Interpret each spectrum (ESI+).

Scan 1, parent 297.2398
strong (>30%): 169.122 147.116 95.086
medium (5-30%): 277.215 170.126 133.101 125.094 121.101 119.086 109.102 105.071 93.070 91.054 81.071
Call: Composition C18H33O3+; not identified further. Confidence 1.00. Retention time: 415 s.
Annotated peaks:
  81.071 C6H9+
  91.054 C7H7+
  93.070 C7H9+
  95.086 C7H11+
  105.071 C8H9+ (loss of C10H24O3)
  109.102 C8H13+ (loss of C10H20O3)
  119.086 C9H11+ (loss of C9H22O3)
  121.101 C9H13+ (loss of C9H20O3)
  125.094 C8H13O+ (loss of C10H20O2)
  133.101 C10H13+ (loss of C8H20O3)
  147.116 C11H15+ (loss of C7H18O3)
  169.122 C10H17O2+ (loss of C8H16O)

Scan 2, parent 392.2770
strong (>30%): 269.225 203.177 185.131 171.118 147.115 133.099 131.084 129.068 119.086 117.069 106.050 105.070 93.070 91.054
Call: C23H38NO4+; most likely C23H37NO4 as [M+H]+. No structure assigned. Confidence 0.96. Retention time: 413 s.
Annotated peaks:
  91.054 C7H7+
  93.070 C7H9+
  105.070 C8H9+
  106.050 C3H8NO3+
  117.069 C9H9+
  119.086 C9H11+
  129.068 C10H9+
  131.084 C10H11+
  147.115 C11H15+
  171.118 C13H15+
  185.131 C14H17+
  203.177 C15H23+ (loss of C8H15NO4)
  269.225 C20H29+ (loss of C3H9NO4)

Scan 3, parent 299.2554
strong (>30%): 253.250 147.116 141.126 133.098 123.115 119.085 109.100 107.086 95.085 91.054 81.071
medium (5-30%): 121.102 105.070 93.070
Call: Composition C18H35O3+; not identified further. Confidence 1.00. Retention time: 434 s.
Annotated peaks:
  81.071 C6H9+
  91.054 C7H7+
  93.070 C7H9+
  95.085 C7H11+
  105.070 C8H9+ (loss of C10H26O3)
  107.086 C8H11+ (loss of C10H24O3)
  109.100 C8H13+ (loss of C10H22O3)
  119.085 C9H11+ (loss of C9H24O3)
  121.102 C9H13+ (loss of C9H22O3)
  123.115 C9H15+ (loss of C9H20O3)
  141.126 C9H17O+ (loss of C9H18O2)
  147.116 C11H15+ (loss of C7H20O3)
  253.250 C17H33O+ (loss of CH2O2)

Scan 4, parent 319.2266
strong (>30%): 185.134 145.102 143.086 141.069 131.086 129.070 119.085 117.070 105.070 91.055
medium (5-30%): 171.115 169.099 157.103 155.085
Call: Composition C20H31O3+; not identified further. Confidence 1.00. Retention time: 373 s.
Annotated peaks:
  91.055 C7H7+
  105.070 C8H9+
  117.070 C9H9+
  119.085 C9H11+
  129.070 C10H9+ (loss of C10H22O3)
  131.086 C10H11+ (loss of C10H20O3)
  141.069 C11H9+ (loss of C9H22O3)
  143.086 C11H11+ (loss of C9H20O3)
  145.102 C11H13+ (loss of C9H18O3)
  155.085 C12H11+ (loss of C8H20O3)
  169.099 C13H13+ (loss of C7H18O3)
  171.115 C13H15+ (loss of C7H16O3)

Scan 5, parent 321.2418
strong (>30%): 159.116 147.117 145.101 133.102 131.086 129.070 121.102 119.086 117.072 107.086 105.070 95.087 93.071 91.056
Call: C20H33O3+; most likely C20H32O3 as [M+H]+. No structure assigned. Confidence 0.87. Retention time: 381 s.
Annotated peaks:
  91.056 C7H7+
  93.071 C7H9+
  95.087 C7H11+
  105.070 C8H9+
  107.086 C8H11+
  119.086 C9H11+
  121.102 C9H13+
  129.070 C10H9+ (loss of C10H24O3)
  131.086 C10H11+ (loss of C10H22O3)
  133.102 C10H13+ (loss of C10H20O3)
  145.101 C11H13+ (loss of C9H20O3)
  147.117 C11H15+ (loss of C9H18O3)
  159.116 C12H15+ (loss of C8H18O3)

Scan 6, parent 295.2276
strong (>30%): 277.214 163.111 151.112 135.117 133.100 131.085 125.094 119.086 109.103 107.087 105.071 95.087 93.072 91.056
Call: Composition C18H31O3+; not identified further. Confidence 0.98. Retention time: 348 s.
Annotated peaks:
  91.056 C7H7+
  95.087 C7H11+
  105.071 C8H9+ (loss of C10H22O3)
  109.103 C8H13+ (loss of C10H18O3)
  119.086 C9H11+ (loss of C9H20O3)
  125.094 C8H13O+ (loss of C10H18O2)
  131.085 C10H11+ (loss of C8H20O3)
  133.100 C10H13+ (loss of C8H18O3)
  135.117 C10H15+ (loss of C8H16O3)
  151.112 C10H15O+ (loss of C8H16O2)
  163.111 C11H15O+ (loss of C7H16O2)
  277.214 C18H29O2+ (loss of H2O)

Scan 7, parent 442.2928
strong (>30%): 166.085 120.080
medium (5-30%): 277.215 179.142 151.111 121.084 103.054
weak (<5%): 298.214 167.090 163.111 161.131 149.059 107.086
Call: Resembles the [M+H]+ spectrum of FA 18:3 amide of phenylalanine (m/z 426.3003); the precursor differs by +O. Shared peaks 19, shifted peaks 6. Formula C27H39NO4, [M+H]+. Most simply an extra oxygen (hydroxylated or oxidized form), position undetermined. Treat the relationship as a lead only. Retention time: 409 s.
Annotated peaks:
  103.054 C8H7+
  107.086 C8H11+
  120.080 C8H10N+
  149.059 C9H9O2+
  151.111 C10H15O+
  161.131 C12H17+
  163.111 C11H15O+
  166.085 C9H12NO2+
  179.142 C12H19O+
  277.215 C18H29O2+ (loss of C9H11NO2)

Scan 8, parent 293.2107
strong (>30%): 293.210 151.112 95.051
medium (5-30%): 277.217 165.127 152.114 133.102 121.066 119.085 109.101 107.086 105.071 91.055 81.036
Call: Composition C18H29O3+; not identified further. Confidence 1.00. Retention time: 372 s.
Possible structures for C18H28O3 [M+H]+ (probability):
  CCCCCc1ccc(C=CCCCCCCC(=O)O)o1 (in silico): 0.12
  something else: 0.88
Annotated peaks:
  91.055 C7H7+
  105.071 C8H9+ (loss of C10H20O3)
  107.086 C8H11+ (loss of C10H18O3)
  109.101 C8H13+ (loss of C10H16O3)
  119.085 C9H11+ (loss of C9H18O3)
  121.066 C8H9O+ (loss of C10H20O2)
  133.102 C10H13+ (loss of C8H16O3)
  151.112 C10H15O+ (loss of C8H14O2)
  165.127 C11H17O+ (loss of C7H12O2)
  293.210 precursor

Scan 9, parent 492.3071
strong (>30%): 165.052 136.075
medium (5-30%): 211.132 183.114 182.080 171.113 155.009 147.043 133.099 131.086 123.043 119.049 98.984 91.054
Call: C31H42NO4+; most likely C31H41NO4 as [M+H]+. No structure assigned. Class: Carboxylic acids and derivatives. Confidence 0.88. Retention time: 433 s.
Annotated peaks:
  91.054 C7H7+
  119.049 C8H7O+
  123.043 C7H7O2+
  131.086 C10H11+
  136.075 C8H10NO+
  147.043 C9H7O2+
  165.052 C9H9O3+
  182.080 C9H12NO3+
  183.114 C14H15+
  211.132 C12H19O3+

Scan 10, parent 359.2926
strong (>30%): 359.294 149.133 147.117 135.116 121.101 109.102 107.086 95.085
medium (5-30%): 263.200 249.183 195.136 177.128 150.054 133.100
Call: [M+H-H2O]+, C24H40O3, CC(CCC(=O)O)C1CCC2C3CCC4CC(O)CCC4(C)C3CCC12C, Lithocholic acid [level 2]. Retention time: 414 s.
Annotated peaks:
  95.085 C7H11+
  107.086 C8H11+
  109.102 C8H13+
  121.101 C9H13+
  133.100 C10H13+
  135.116 C10H15+
  147.117 C11H15+
  149.133 C11H17+
  177.128 C12H17O+ (loss of C12H22O)
  195.136 C12H19O2+ (loss of C12H20)
  249.183 C16H25O2+ (loss of C8H14)
  263.200 C17H27O2+ (loss of C7H12)
  359.294 precursor

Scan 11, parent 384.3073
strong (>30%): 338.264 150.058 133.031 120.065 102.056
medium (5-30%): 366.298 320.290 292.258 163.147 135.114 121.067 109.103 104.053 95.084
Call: Composition C22H42NO4+; not identified further. Class: Carboxylic acids and derivatives. Confidence 1.00. Retention time: 446 s.
Annotated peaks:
  95.084 C7H11+
  102.056 C4H8NO2+
  120.065 C4H10NO3+
  163.147 C12H19+
  320.290 C21H38NO+ (loss of CH2O2 + H2O)
  338.264 C20H36NO3+ (loss of C2H6O)
  366.298 C22H40NO3+ (loss of H2O)

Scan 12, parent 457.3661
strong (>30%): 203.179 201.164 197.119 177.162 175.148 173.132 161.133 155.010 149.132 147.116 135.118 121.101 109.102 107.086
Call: Level 3: related to the [M+H]+ ion of Soyaspongenol C, CC1(C)C=CC2(C)CCC3(C)C(=CCC4C5(C)CCC(O)C(C)(CO)C5CCC43C)C2C1, with +O (+15.9949 Da). 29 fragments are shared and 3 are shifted. Ion C30H49O3+, neutral C30H48O3. The link is tentative. Retention time: 391 s.
Annotated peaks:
  107.086 C8H11+
  109.102 C8H13+
  121.101 C9H13+
  135.118 C10H15+
  147.116 C11H15+
  149.132 C11H17+
  161.133 C12H17+
  173.132 C13H17+
  175.148 C13H19+
  177.162 C13H21+
  201.164 C15H21+
  203.179 C15H23+

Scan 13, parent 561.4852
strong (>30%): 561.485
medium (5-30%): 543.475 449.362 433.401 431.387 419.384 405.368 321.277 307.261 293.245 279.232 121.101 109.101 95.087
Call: Composition C36H65O4+; not identified further. Confidence 1.00. Retention time: 409 s.
Annotated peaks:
  95.087 C7H11+
  109.101 C8H13+
  121.101 C9H13+
  279.232 C18H31O2+
  293.245 C19H33O2+
  307.261 C20H35O2+
  321.277 C21H37O2+
  405.368 C27H49O2+ (loss of C9H16O2)
  419.384 C28H51O2+ (loss of C8H14O2)
  431.387 C29H51O2+ (loss of C7H14O2)
  433.401 C29H53O2+ (loss of C7H12O2)
  449.362 C28H49O4+ (loss of C8H16)
  543.475 C36H63O3+ (loss of H2O)
  561.485 precursor

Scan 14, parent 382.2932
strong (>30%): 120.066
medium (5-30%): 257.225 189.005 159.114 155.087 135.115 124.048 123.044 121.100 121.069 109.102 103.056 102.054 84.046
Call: Composition C22H40NO4+; not identified further. Class: Carboxylic acids and derivatives. Confidence 1.00. Retention time: 422 s.
Annotated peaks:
  84.046 C4H6NO+
  102.054 C4H8NO2+
  109.102 C8H13+
  120.066 C4H10NO3+
  121.100 C9H13+
  123.044 C7H7O2+
  135.115 C10H15+
  257.225 C19H29+ (loss of C3H11NO4)

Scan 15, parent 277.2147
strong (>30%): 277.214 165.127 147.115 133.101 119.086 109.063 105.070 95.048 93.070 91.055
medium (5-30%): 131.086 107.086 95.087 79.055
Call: Composition C18H29O2+; not identified further. Confidence 1.00. Retention time: 402 s.
Annotated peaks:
  79.055 C6H7+ (loss of C12H22O2)
  91.055 C7H7+ (loss of C11H22O2)
  93.070 C7H9+ (loss of C11H20O2)
  95.048 C6H7O+ (loss of C12H22O)
  95.087 C7H11+ (loss of C11H18O2)
  105.070 C8H9+ (loss of C10H20O2)
  107.086 C8H11+ (loss of C10H18O2)
  109.063 C7H9O+ (loss of C11H20O)
  119.086 C9H11+ (loss of C9H18O2)
  131.086 C10H11+ (loss of C8H18O2)
  133.101 C10H13+ (loss of C8H16O2)
  147.115 C11H15+ (loss of C7H14O2)
  165.127 C11H17O+ (loss of C7H12O)
  277.214 precursor

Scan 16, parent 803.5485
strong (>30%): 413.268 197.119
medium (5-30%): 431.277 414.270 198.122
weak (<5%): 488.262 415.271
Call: Composition C48H76NaO8+; not identified further. Confidence 0.98. Retention time: 340 s.

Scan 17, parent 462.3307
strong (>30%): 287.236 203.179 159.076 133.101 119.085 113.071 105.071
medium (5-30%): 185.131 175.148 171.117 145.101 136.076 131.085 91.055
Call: C26H44N3O4+; most likely C26H43N3O4 as [M+H]+. No structure assigned. Class: Carboxylic acids and derivatives. Confidence 0.94. Retention time: 396 s.
Annotated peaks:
  91.055 C7H7+
  105.071 C8H9+
  113.071 C5H9N2O+
  119.085 C9H11+
  131.085 C10H11+
  133.101 C10H13+
  136.076 C8H10NO+
  145.101 C11H13+
  159.076 C6H11N2O3+
  171.117 C13H15+
  175.148 C13H19+
  185.131 C14H17+
  203.179 C15H23+
  287.236 C20H31O+ (loss of C6H13N3O3)

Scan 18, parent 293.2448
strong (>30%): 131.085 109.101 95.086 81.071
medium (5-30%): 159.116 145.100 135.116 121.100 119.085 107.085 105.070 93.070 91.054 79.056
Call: C19H33O2+; most likely C19H32O2 as [M+H]+. No structure assigned. Confidence 0.91. Retention time: 442 s.
Annotated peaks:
  81.071 C6H9+
  91.054 C7H7+
  93.070 C7H9+
  95.086 C7H11+ (loss of C12H22O2)
  105.070 C8H9+ (loss of C11H24O2)
  107.085 C8H11+ (loss of C11H22O2)
  109.101 C8H13+ (loss of C11H20O2)
  119.085 C9H11+ (loss of C10H22O2)
  121.100 C9H13+ (loss of C10H20O2)
  131.085 C10H11+ (loss of C9H22O2)
  135.116 C10H15+ (loss of C9H18O2)
  145.100 C11H13+ (loss of C8H20O2)
  159.116 C12H15+ (loss of C7H18O2)

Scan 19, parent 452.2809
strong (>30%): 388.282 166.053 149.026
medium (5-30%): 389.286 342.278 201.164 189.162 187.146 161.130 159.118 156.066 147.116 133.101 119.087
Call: C25H42NO4S+; most likely C25H41NO4S as [M+H]+. No structure assigned. Confidence 0.95. Retention time: 404 s.
Annotated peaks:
  133.101 C10H13+
  147.116 C11H15+
  149.026 C5H9O3S+
  156.066 C7H10NO3+
  161.130 C12H17+
  166.053 C5H12NO3S+
  187.146 C14H19+
  189.162 C14H21+

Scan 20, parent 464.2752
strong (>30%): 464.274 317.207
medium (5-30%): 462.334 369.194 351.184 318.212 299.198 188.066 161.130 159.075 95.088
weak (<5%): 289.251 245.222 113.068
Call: C27H39NNaO4+; most likely C27H39NO4 as [M+Na]+. No structure assigned. Another ion of the same compound would help confirm this. Confidence 0.92. Retention time: 408 s.
Annotated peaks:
  188.066 C9H11NNaO2+
  464.274 precursor

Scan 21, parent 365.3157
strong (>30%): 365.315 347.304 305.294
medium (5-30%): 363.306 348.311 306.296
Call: C22H41N2O2+; most likely C22H40N2O2 as [M+H]+. No structure assigned. Confidence 0.97. Retention time: 384 s.
Annotated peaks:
  305.294 C20H37N2+ (loss of C2H4O2)
  347.304 C22H39N2O+ (loss of H2O)
  365.315 precursor

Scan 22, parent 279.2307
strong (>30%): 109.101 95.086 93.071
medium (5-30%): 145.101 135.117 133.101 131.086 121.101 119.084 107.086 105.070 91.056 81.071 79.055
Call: Composition C18H31O2+; not identified further. Class: Fatty Acyls. Confidence 1.00. Retention time: 390 s.
Annotated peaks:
  79.055 C6H7+
  81.071 C6H9+ (loss of C12H22O2)
  91.056 C7H7+ (loss of C11H24O2)
  93.071 C7H9+ (loss of C11H22O2)
  95.086 C7H11+ (loss of C11H20O2)
  105.070 C8H9+ (loss of C10H22O2)
  107.086 C8H11+ (loss of C10H20O2)
  109.101 C8H13+ (loss of C10H18O2)
  119.084 C9H11+ (loss of C9H20O2)
  121.101 C9H13+ (loss of C9H18O2)
  131.086 C10H11+ (loss of C8H20O2)
  133.101 C10H13+ (loss of C8H18O2)
  135.117 C10H15+ (loss of C8H16O2)
  145.101 C11H13+ (loss of C7H18O2)

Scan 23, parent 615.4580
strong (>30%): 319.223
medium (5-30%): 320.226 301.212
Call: Composition C36H64NaO6+; not identified further. Confidence 0.96. Retention time: 389 s.

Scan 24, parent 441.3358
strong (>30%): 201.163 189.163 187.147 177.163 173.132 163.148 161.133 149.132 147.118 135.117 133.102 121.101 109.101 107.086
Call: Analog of Betulonic acid (C=C(C)C1CCC2(C(=O)O)CCC3(C)C(CCC4C5(C)CCC(=O)C(C)(C)C5CCC43C)C12); mass difference -14.0157, -CH2. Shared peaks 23, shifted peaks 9. Ion C29H45O3+, neutral C29H44O3. Treat the relationship as a lead only. Retention time: 376 s.
Annotated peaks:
  107.086 C8H11+
  109.101 C8H13+
  121.101 C9H13+
  133.102 C10H13+
  135.117 C10H15+
  147.118 C11H15+
  149.132 C11H17+
  161.133 C12H17+
  163.148 C12H19+
  173.132 C13H17+
  177.163 C13H21+
  187.147 C14H19+
  189.163 C14H21+
  201.163 C15H21+

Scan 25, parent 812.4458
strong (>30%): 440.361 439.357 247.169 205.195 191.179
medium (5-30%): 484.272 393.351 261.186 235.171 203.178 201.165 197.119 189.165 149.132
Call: Composition C41H66NO15+; not identified further. Confidence 0.92. Retention time: 363 s.
Annotated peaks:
  149.132 C11H17+
  189.165 C14H21+
  191.179 C14H23+
  201.165 C15H21+
  203.178 C15H23+
  205.195 C15H25+
  235.171 C15H23O2+
  247.169 C16H23O2+
  261.186 C17H25O2+
  393.351 C29H45+
  439.357 C30H47O2+

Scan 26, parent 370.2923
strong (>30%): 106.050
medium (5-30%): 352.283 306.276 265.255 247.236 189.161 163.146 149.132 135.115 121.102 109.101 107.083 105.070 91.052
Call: Composition C21H40NO4+; not identified further. Confidence 1.00. Retention time: 436 s.
Annotated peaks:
  91.052 C7H7+
  105.070 C8H9+
  106.050 C3H8NO3+
  109.101 C8H13+
  121.102 C9H13+
  135.115 C10H15+
  149.132 C11H17+
  163.146 C12H19+
  189.161 C14H21+ (loss of C7H19NO4)
  306.276 C20H36NO+ (loss of CH2O2 + H2O)
  352.283 C21H38NO3+ (loss of H2O)

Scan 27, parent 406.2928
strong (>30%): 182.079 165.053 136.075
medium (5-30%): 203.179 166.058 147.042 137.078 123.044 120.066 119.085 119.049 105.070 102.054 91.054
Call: Formula C24H39NO4, ion [M+H]+. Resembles Tyr-C15:0 (CCCCCCCCCCCCCCC(=O)NC(Cc1ccc(O)cc1)C(=O)O) but not peak for peak; possibly an isomer. The spectrum does not place double bonds or branches. Retention time: 424 s.
Annotated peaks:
  91.054 C7H7+
  119.049 C8H7O+
  123.044 C7H7O2+
  136.075 C8H10NO+
  147.042 C9H7O2+
  165.053 C9H9O3+
  182.079 C9H12NO3+

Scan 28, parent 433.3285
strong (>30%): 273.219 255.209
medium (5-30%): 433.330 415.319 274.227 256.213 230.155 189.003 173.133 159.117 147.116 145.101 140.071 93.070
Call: C27H45O4+; most likely C27H44O4 as [M+H]+. No structure assigned. Confidence 0.94. Retention time: 419 s.
Annotated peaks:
  93.070 C7H9+
  145.101 C11H13+
  147.116 C11H15+
  159.117 C12H15+
  173.133 C13H17+
  255.209 C19H27+ (loss of C8H18O4)
  273.219 C19H29O+ (loss of C8H16O3)
  415.319 C27H43O3+ (loss of H2O)
  433.330 precursor

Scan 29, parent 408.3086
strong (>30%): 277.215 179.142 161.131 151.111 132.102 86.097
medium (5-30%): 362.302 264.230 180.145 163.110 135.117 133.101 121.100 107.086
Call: C24H42NO4+; most likely C24H41NO4 as [M+H]+. No structure assigned. Confidence 0.96. Retention time: 407 s.
Annotated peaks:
  86.097 C5H12N+
  107.086 C8H11+
  121.100 C9H13+
  132.102 C6H14NO2+
  133.101 C10H13+
  135.117 C10H15+
  151.111 C10H15O+
  161.131 C12H17+
  163.110 C11H15O+
  179.142 C12H19O+
  264.230 C17H30NO+ (loss of C7H12O3)
  277.215 C18H29O2+ (loss of C6H13NO2)
  362.302 C23H40NO2+ (loss of CH2O2)

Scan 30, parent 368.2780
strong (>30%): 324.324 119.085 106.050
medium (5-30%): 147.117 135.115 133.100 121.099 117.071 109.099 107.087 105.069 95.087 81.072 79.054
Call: Composition C21H38NO4+; not identified further. Confidence 0.99. Retention time: 412 s.
Annotated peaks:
  79.054 C6H7+
  95.087 C7H11+
  105.069 C8H9+
  106.050 C3H8NO3+
  107.087 C8H11+
  117.071 C9H9+
  119.085 C9H11+
  121.099 C9H13+
  133.100 C10H13+
  135.115 C10H15+
  147.117 C11H15+

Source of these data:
Sample origin: Mus musculus
Acquired on: impact
Sample: material: caecum tissue; health: healthy; method: C18 RP-UHPLC, Bruker Maxis Impact, positive ESI; extract: methanol-water (1:1)
Data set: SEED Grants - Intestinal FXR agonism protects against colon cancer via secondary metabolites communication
